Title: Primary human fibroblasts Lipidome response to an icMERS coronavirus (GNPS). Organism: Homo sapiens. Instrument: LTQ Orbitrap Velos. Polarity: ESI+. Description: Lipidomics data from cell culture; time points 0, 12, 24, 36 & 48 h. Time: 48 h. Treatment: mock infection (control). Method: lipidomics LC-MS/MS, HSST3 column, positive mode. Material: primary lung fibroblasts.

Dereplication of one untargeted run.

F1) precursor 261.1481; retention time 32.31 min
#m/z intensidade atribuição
121.101 15 C9H13+
131.134 10
135.080 100 C9H11O+
136.090 9
149.023 14 C8H5O3+
163.148 12 C12H19+
243.137 17 C16H19O2+
243.173 21
243.212 12
Annotation: Ion formula C16H21O3+; adduct and structure open.

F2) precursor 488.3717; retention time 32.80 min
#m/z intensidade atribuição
135.080 15 C9H11O+
163.148 16 C12H19+
191.143 20 C13H19O+
195.138 27 C12H19O2+
205.158 57 C14H21O+
209.153 47 C13H21O2+
233.153 85 C15H21O2+
251.164 100 C15H23O3+
327.252 20 C19H35O4+
345.208 13 C21H29O4+
Annotation: Ion C30H50NO4+, likely [M+NH4]+ of C30H46O4; structure open.

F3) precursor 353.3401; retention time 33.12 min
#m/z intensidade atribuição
95.086 38 C7H11+
97.101 44 C7H13+
109.101 100 C8H13+
111.117 36 C8H15+
121.101 28 C9H13+
123.117 54 C9H15+
137.132 26 C10H17+
149.132 48 C11H17+
151.148 31 C11H19+
353.340 30 C23H45O2+ (precursor)
Annotation: Ion C23H45O2+, likely [M+H]+ of C23H44O2; structure open.

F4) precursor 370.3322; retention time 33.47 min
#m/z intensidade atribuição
95.086 54 C7H11+
97.101 70 C7H13+
109.101 43 C8H13+
111.117 41 C8H15+
123.117 29 C9H15+
324.326 19 C21H42NO+
328.321 70 C20H42NO2+
334.310 30 C22H40NO+
352.323 28 C22H42NO2+
370.333 100 C22H44NO3+ (precursor)
Annotation: Ion C22H44NO3+, likely [M+H]+ of C22H43NO3; structure open.

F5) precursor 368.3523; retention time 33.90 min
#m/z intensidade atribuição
282.315 15 C19H40N+
298.310 35 C19H40NO+
310.310 11 C20H40NO+
340.357 7 C22H46NO+
350.340 3 C23H44NO+
368.352 100 C23H46NO2+ (precursor)
Annotation: Ion formula C23H46NO2+; adduct and structure open.

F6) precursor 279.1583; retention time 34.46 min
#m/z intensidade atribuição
149.023 100 C8H5O3+
Annotation: Ion C16H23O4+, likely [M+H]+ of C16H22O4; structure open. Class: Benzene and substituted derivatives.
Candidates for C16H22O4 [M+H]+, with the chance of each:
  Dibutyl phthalate, CCCCOC(=O)c1ccccc1C(=O)OCCCC (30%)
  MEHP, CCCCC(CC)COC(=O)c1ccccc1C(=O)O (12%)
  Octyl hydrogen phthalate, CCCCCCCCOC(=O)c1ccccc1C(=O)O (7%)
  Diisobutyl phthalate, CC(C)COC(=O)c1ccccc1C(=O)OCC(C)C (7%)
  something else (44%)

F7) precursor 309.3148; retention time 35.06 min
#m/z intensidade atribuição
95.086 15 C7H11+
97.101 7 C7H13+
99.080 1 C6H11O+
109.101 12 C8H13+
111.117 3 C8H15+
123.080 1
123.117 6 C9H15+
137.132 2 C10H17+
151.148 1 C11H19+
309.315 100 C21H41O+ (precursor)
Annotation: Ion formula probably C21H41O+.

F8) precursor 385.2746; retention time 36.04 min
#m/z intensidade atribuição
91.054 99 C7H7+
93.070 100 C7H9+
95.086 61 C7H11+
105.070 76 C8H9+
107.086 44 C8H11+
117.070 46 C9H9+
119.086 70 C9H11+
131.085 66 C10H11+
133.101 44 C10H13+
323.331 56
Annotation: Ion formula C25H37O3+; adduct and structure open.
